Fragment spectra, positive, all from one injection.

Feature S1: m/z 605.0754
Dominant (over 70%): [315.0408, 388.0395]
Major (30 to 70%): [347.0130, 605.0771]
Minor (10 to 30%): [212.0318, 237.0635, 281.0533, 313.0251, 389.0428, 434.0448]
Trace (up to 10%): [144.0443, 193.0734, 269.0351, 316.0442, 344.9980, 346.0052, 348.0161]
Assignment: No annotation. tR 319 s.

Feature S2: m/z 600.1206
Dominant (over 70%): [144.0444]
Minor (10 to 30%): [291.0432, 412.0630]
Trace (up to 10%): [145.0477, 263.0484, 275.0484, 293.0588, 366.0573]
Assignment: Unknown. tR 320 s.

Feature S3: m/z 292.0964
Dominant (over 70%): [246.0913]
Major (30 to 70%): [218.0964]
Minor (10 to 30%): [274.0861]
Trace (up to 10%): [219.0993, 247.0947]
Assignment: Ion C18H14NO3+, likely [M+H]+ of C18H13NO3; structure open. tR 329 s.
Annotated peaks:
  m/z 218.0964 C16H12N+ loss of C2H2O3
  m/z 246.0913 C17H12NO+ loss of CH2O2
  m/z 274.0861 C18H12NO2+ loss of H2O
Structure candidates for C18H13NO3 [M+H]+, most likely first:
  O=C(O)C1C(=O)c2[nH]c3ccccc3c2C1c1ccccc1 0.18
  2-(3-oxo-4,5-diphenyl-1H-pyrrol-2-ylidene)acetic acid, O=C(O)C=C1NC(c2ccccc2)=C(c2ccccc2)C1=O 0.05
  3-(2,3-dihydroindol-1-yl)-4-phenylfuran-2,5-dione, O=C1OC(=O)C(N2CCc3ccccc32)=C1c1ccccc1 0.04
  other 0.73

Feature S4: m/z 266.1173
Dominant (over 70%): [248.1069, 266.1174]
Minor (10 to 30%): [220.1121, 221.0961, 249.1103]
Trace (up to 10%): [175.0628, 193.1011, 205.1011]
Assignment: Ion C17H16NO2+, likely [M+H]+ of C17H15NO2; structure open. tR 334 s.
Annotated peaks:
  m/z 193.1011 C15H13+ loss of C2H3NO2
  m/z 205.1011 C16H13+ loss of CH3NO2
  m/z 220.1121 C16H14N+ loss of CH2O2
  m/z 221.0961 C16H13O+ loss of CH3NO
  m/z 248.1069 C17H14NO+ loss of H2O
  m/z 266.1174 C17H16NO2+ precursor

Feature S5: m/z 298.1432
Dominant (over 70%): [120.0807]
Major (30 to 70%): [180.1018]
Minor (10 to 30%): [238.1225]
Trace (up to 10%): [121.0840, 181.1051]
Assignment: Composition C18H20NO3+; not identified further. Class: Carboxylic acids and derivatives. tR 342 s.
Annotated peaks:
  m/z 120.0807 C8H10N+
  m/z 180.1018 C10H14NO2+
  m/z 238.1225 C16H16NO+ loss of C2H4O2

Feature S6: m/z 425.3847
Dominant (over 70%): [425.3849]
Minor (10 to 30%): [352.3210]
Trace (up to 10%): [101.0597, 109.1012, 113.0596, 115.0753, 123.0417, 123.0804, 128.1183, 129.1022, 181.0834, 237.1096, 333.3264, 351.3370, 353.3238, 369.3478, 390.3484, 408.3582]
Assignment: Ion C24H49N4O2+, likely [M+H]+ of C24H48N4O2; structure open. tR 428 s.
Annotated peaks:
  m/z 101.0597 C5H9O2+
  m/z 109.1012 C8H13+
  m/z 113.0596 C6H9O2+
  m/z 115.0753 C6H11O2+
  m/z 123.0804 C8H11O+
  m/z 128.1183 C6H14N3+
  m/z 129.1022 C6H13N2O+
  m/z 333.3264 C22H41N2+ loss of C2H8N2O2
  m/z 351.3370 C22H43N2O+ loss of C2H6N2O
  m/z 352.3210 C22H42NO2+ loss of C2H7N3
  m/z 369.3478 C22H45N2O2+ loss of C2H4N2
  m/z 390.3484 C24H44N3O+ loss of H2O + NH3
  m/z 408.3582 C24H46N3O2+ loss of NH3
  m/z 425.3849 C24H49N4O2+ precursor

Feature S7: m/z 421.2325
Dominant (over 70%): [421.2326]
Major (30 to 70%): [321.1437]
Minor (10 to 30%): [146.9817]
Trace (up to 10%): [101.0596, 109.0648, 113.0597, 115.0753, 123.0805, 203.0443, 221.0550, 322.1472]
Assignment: Ion C18H39NaO7P+, likely [M+Na]+ of C18H39O7P; structure open. Class: Organic phosphoric acids and derivatives. tR 448 s.
Annotated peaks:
  m/z 101.0596 C5H9O2+
  m/z 113.0597 C6H9O2+
  m/z 115.0753 C6H11O2+
  m/z 123.0805 C8H11O+
  m/z 146.9817 C2H5NaO4P+
  m/z 203.0443 C6H13NaO4P+
  m/z 221.0550 C6H15NaO5P+
  m/z 321.1437 C12H27NaO6P+
  m/z 421.2326 C18H39NaO7P+ precursor
Structure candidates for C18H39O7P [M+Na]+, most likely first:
  Tri(butoxyethyl)phosphate, CCCCOCCOP(=O)(OCCOCCCC)OCCOCCCC 0.17
  other 0.83

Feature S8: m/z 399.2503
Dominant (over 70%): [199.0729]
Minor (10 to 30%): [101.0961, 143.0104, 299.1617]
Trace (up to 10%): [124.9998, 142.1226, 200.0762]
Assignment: Level 2: Tri(butoxyethyl)phosphate | C18H39O7P | [M+H]+ | CCCCOCCOP(=O)(OCCOCCCC)OCCOCCCC. Compound class: Organic phosphoric acids and derivatives. tR 450 s.
Annotated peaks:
  m/z 124.9998 C2H6O4P+
  m/z 143.0104 C2H8O5P+
  m/z 199.0729 C6H16O5P+
  m/z 299.1617 C12H28O6P+ (*OP(=O)(OCCOCCCC)OCCOCCCC)

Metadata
Species: Streptomyces sp.
Acquired on: Q Exactive
This injection: material: culture extract; medium: ISP-2 agar; method: C18 reversed phase, positive mode DDA, Q Exactive; time: 14 days; extract: methanol
Study: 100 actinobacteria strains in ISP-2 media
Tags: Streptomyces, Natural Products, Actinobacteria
